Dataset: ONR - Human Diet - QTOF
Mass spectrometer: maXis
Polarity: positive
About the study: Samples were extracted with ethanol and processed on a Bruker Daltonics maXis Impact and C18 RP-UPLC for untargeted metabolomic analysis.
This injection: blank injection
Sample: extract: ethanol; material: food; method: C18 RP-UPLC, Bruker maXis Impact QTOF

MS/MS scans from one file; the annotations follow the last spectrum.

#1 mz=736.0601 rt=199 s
115.037;0.09 131.002;0.26 [C4H2FNO3+•] 149.012;0.20 167.022;0.05 377.018;0.13 602.021;0.07 622.032;0.51 623.037;0.05 644.010;1.00 645.009;0.11 [C20H13N4O21+ (C2H6FN3 lost)] 646.017;0.03
#2 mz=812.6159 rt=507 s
86.100;0.04 146.981;0.07 184.073;1.00 [C5H15NO4P+] 185.075;0.10 186.076;0.03 502.337;0.05 625.518;0.04 [C34H74O7P+] 626.521;0.05 750.501;0.05 780.547;0.03 809.579;0.08 810.583;0.03 812.619;0.15 [precursor]
#3 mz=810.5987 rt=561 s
146.982;0.23 184.074;1.00 [C5H15NO4P+] 185.076;0.05 502.331;0.10 [C26H49NO6P+] 601.522;0.04 602.522;0.06 623.495;0.10 624.503;0.13 625.511;0.07 747.492;0.06 748.493;0.11 749.508;0.07 806.556;0.06 807.567;0.16 808.574;0.09 810.595;0.07 [precursor]
#4 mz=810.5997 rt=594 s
86.097;0.04 146.982;0.26 184.073;1.00 [C5H15NO4P+] 185.077;0.06 602.522;0.03 623.500;0.05 [C34H72O7P+] 624.505;0.11 625.512;0.05 627.532;0.04 [C41H71O4+] 747.498;0.04 748.496;0.08 749.505;0.06 806.569;0.03 807.570;0.14 808.584;0.09 810.599;0.12 [precursor]
#5 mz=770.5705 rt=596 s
95.085;0.04 164.008;0.04 184.073;1.00 [C5H15NO4P+] 185.077;0.05 195.003;0.64 337.274;0.25 [C21H37O3+] 338.278;0.03 575.504;0.08 [C37H67O4+] 576.515;0.04 [C40H66NO+] 597.487;0.07 [C32H70O7P+] 598.488;0.04 599.499;0.03 627.537;0.05 [C41H71O4+] 629.547;0.32 630.554;0.20 631.557;0.05

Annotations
1 (736.0601): Ion C22H19FN7O21+; neutral C22H18FN7O21, RDBE 17; structure open.
2 (812.6159): C46H87NO8P+; most likely C46H86NO8P as [M+H]+. No structure assigned. Class: Glycerophospholipids.
3 (810.5987): [M+H]+ of PC 38:4, C46H84NO8P. Confidence 0.97.
4 (810.5997): [M+H]+ of PC 38:4, C46H84NO8P.
5 (770.5705): Composition C43H81NO8P+; not identified further. Class: Glycerophospholipids. Confidence 0.98.
